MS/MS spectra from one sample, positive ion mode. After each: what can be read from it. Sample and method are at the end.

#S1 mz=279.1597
149.0239:100[C8H5O3+ (C8H18O lost)] 279.1573:5[C16H23O4+ precursor]
ID: C16H23O4+; most likely C16H22O4 as [M+H]+. No structure assigned. Likely class: Benzene and substituted derivatives. Confidence 0.91. Elutes at 1151 s.
Structure candidates for C16H22O4 [M+H]+, most likely first: Dibutyl phthalate, CCCCOC(=O)c1ccccc1C(=O)OCCCC 0.26 | Octyl hydrogen phthalate, CCCCCCCCOC(=O)c1ccccc1C(=O)O 0.07 | Diisobutyl phthalate, CC(C)COC(=O)c1ccccc1C(=O)OCC(C)C 0.05 | not listed 0.62

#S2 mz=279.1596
149.0238:100[C8H5O3+ (C8H18O lost)] 279.1579:6[C16H23O4+ precursor]
ID: C16H23O4+; most likely C16H22O4 as [M+H]+. No structure assigned. Confidence 0.93. Elutes at 1192 s.
Structure candidates for C16H22O4 [M+H]+, most likely first: Octyl hydrogen phthalate, CCCCCCCCOC(=O)c1ccccc1C(=O)O 0.15 | Diisobutyl phthalate, CC(C)COC(=O)c1ccccc1C(=O)OCC(C)C 0.06 | Dibutyl phthalate, CCCCOC(=O)c1ccccc1C(=O)OCCCC 0.06 | not listed 0.73

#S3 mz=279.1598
149.0238:100[C8H5O3+ (C8H18O lost)] 279.1570:7[C16H23O4+ precursor]
ID: C16H23O4+; most likely C16H22O4 as [M+H]+. No structure assigned. Likely class: Benzene and substituted derivatives. Confidence 0.92. Elutes at 1127 s.
Structure candidates for C16H22O4 [M+H]+, most likely first: Diisobutyl phthalate, CC(C)COC(=O)c1ccccc1C(=O)OCC(C)C 0.29 | Dibutyl phthalate, CCCCOC(=O)c1ccccc1C(=O)OCCCC 0.06 | 2-(2-methylheptoxycarbonyl)benzoic acid, CCCCCC(C)COC(=O)c1ccccc1C(=O)O 0.04 | 2-Methyl butyl propyl phthalate, CCCOC(=O)c1ccccc1C(=O)OCC(C)CC 0.04 | Octyl hydrogen phthalate, CCCCCCCCOC(=O)c1ccccc1C(=O)O 0.03 | not listed 0.54

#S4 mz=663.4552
439.2040:7[C26H32O4P+] 440.2084:11 495.2683:36[C30H40O4P+ (C12H24 lost)] 496.2709:100 551.3299:17[C34H48O4P+ (C8H16 lost)] 552.3336:76 608.3963:22
ID: C42H63O4P, [M+H]+: Tris(2,4-di-tert-butylphenyl)phosphate or an isomer (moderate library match). CC(C)(C)c1ccc(OP(=O)(Oc2ccc(C(C)(C)C)cc2C(C)(C)C)Oc2ccc(C(C)(C)C)cc2C(C)(C)C)c(C(C)(C)C)c1. Elutes at 1265 s.

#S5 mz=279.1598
149.0238:100[C8H5O3+ (C8H18O lost)] 279.1561:4[C16H23O4+ precursor]
ID: C16H23O4+; most likely C16H22O4 as [M+H]+. No structure assigned. Confidence 0.95. Elutes at 1874 s.
Structure candidates for C16H22O4 [M+H]+, most likely first: Diisobutyl phthalate, CC(C)COC(=O)c1ccccc1C(=O)OCC(C)C 0.26 | Dibutyl phthalate, CCCCOC(=O)c1ccccc1C(=O)OCCCC 0.06 | Octyl hydrogen phthalate, CCCCCCCCOC(=O)c1ccccc1C(=O)O 0.04 | not listed 0.64

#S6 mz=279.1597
149.0239:100[C8H5O3+ (C8H18O lost)]
ID: C16H23O4+; most likely C16H22O4 as [M+H]+. No structure assigned. Likely class: Benzene and substituted derivatives. Confidence 0.95. Elutes at 1308 s.
Structure candidates for C16H22O4 [M+H]+, most likely first: Octyl hydrogen phthalate, CCCCCCCCOC(=O)c1ccccc1C(=O)O 0.15 | Diisobutyl phthalate, CC(C)COC(=O)c1ccccc1C(=O)OCC(C)C 0.06 | Dibutyl phthalate, CCCCOC(=O)c1ccccc1C(=O)OCCCC 0.06 | not listed 0.73

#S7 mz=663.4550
439.2047:7[C26H32O4P+] 440.2085:12 495.2681:41[C30H40O4P+ (C12H24 lost)] 496.2707:100 551.3299:17[C34H48O4P+ (C8H16 lost)] 552.3334:82 608.3959:24
ID: C42H63O4P, [M+H]+: Tris(2,4-di-tert-butylphenyl)phosphate or an isomer (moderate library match). CC(C)(C)c1ccc(OP(=O)(Oc2ccc(C(C)(C)C)cc2C(C)(C)C)Oc2ccc(C(C)(C)C)cc2C(C)(C)C)c(C(C)(C)C)c1. Elutes at 1257 s.

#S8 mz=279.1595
149.0239:100[C8H5O3+ (C8H18O lost)] 279.1587:7[C16H23O4+ precursor]
ID: C16H23O4+; most likely C16H22O4 as [M+H]+. No structure assigned. Confidence 0.98. Elutes at 1182 s.
Structure candidates for C16H22O4 [M+H]+, most likely first: Dibutyl phthalate, CCCCOC(=O)c1ccccc1C(=O)OCCCC 0.29 | Octyl hydrogen phthalate, CCCCCCCCOC(=O)c1ccccc1C(=O)O 0.07 | Diisobutyl phthalate, CC(C)COC(=O)c1ccccc1C(=O)OCC(C)C 0.06 | not listed 0.58

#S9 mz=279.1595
149.0238:100[C8H5O3+ (C8H18O lost)]
ID: C16H23O4+; most likely C16H22O4 as [M+H]+. No structure assigned. Likely class: Benzene and substituted derivatives. Confidence 0.95. Elutes at 1659 s.
Structure candidates for C16H22O4 [M+H]+, most likely first: Octyl hydrogen phthalate, CCCCCCCCOC(=O)c1ccccc1C(=O)O 0.15 | Diisobutyl phthalate, CC(C)COC(=O)c1ccccc1C(=O)OCC(C)C 0.06 | Dibutyl phthalate, CCCCOC(=O)c1ccccc1C(=O)OCCCC 0.06 | not listed 0.73

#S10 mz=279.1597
149.0239:100[C8H5O3+ (C8H18O lost)] 279.1570:9[C16H23O4+ precursor]
ID: C16H23O4+; most likely C16H22O4 as [M+H]+. No structure assigned. Confidence 0.98. Elutes at 1037 s.
Structure candidates for C16H22O4 [M+H]+, most likely first: Dibutyl phthalate, CCCCOC(=O)c1ccccc1C(=O)OCCCC 0.29 | Diisobutyl phthalate, CC(C)COC(=O)c1ccccc1C(=O)OCC(C)C 0.07 | Octyl hydrogen phthalate, CCCCCCCCOC(=O)c1ccccc1C(=O)O 0.07 | not listed 0.57

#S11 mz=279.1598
149.0238:100[C8H5O3+ (C8H18O lost)]
ID: C16H23O4+; most likely C16H22O4 as [M+H]+. No structure assigned. Confidence 0.92. Elutes at 1930 s.
Structure candidates for C16H22O4 [M+H]+, most likely first: Octyl hydrogen phthalate, CCCCCCCCOC(=O)c1ccccc1C(=O)O 0.15 | Diisobutyl phthalate, CC(C)COC(=O)c1ccccc1C(=O)OCC(C)C 0.06 | Dibutyl phthalate, CCCCOC(=O)c1ccccc1C(=O)OCCCC 0.06 | not listed 0.73

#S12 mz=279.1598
149.0239:100[C8H5O3+ (C8H18O lost)]
ID: C16H23O4+; most likely C16H22O4 as [M+H]+. No structure assigned. Confidence 0.95. Elutes at 1806 s.
Structure candidates for C16H22O4 [M+H]+, most likely first: Dibutyl phthalate, CCCCOC(=O)c1ccccc1C(=O)OCCCC 0.15 | Diisobutyl phthalate, CC(C)COC(=O)c1ccccc1C(=O)OCC(C)C 0.06 | Octyl hydrogen phthalate, CCCCCCCCOC(=O)c1ccccc1C(=O)O 0.06 | not listed 0.73

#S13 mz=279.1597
149.0238:100[C8H5O3+ (C8H18O lost)] 279.1584:5[C16H23O4+ precursor]
ID: C16H23O4+; most likely C16H22O4 as [M+H]+. No structure assigned. Confidence 0.91. Elutes at 1230 s.
Structure candidates for C16H22O4 [M+H]+, most likely first: Dibutyl phthalate, CCCCOC(=O)c1ccccc1C(=O)OCCCC 0.26 | Octyl hydrogen phthalate, CCCCCCCCOC(=O)c1ccccc1C(=O)O 0.05 | Diisobutyl phthalate, CC(C)COC(=O)c1ccccc1C(=O)OCC(C)C 0.05 | not listed 0.64

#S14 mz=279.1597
149.0238:100[C8H5O3+ (C8H18O lost)] 279.1557:4
ID: C16H23O4+; most likely C16H22O4 as [M+H]+. No structure assigned. Likely class: Benzene and substituted derivatives. Confidence 0.91. Elutes at 1885 s.
Structure candidates for C16H22O4 [M+H]+, most likely first: Diisobutyl phthalate, CC(C)COC(=O)c1ccccc1C(=O)OCC(C)C 0.19 | Octyl hydrogen phthalate, CCCCCCCCOC(=O)c1ccccc1C(=O)O 0.06 | Dibutyl phthalate, CCCCOC(=O)c1ccccc1C(=O)OCCCC 0.06 | not listed 0.69

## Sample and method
Acquired on: LTQ Velos ETD
Run type: blank
Method: lipidomics LC-MS/MS positive mode
Project: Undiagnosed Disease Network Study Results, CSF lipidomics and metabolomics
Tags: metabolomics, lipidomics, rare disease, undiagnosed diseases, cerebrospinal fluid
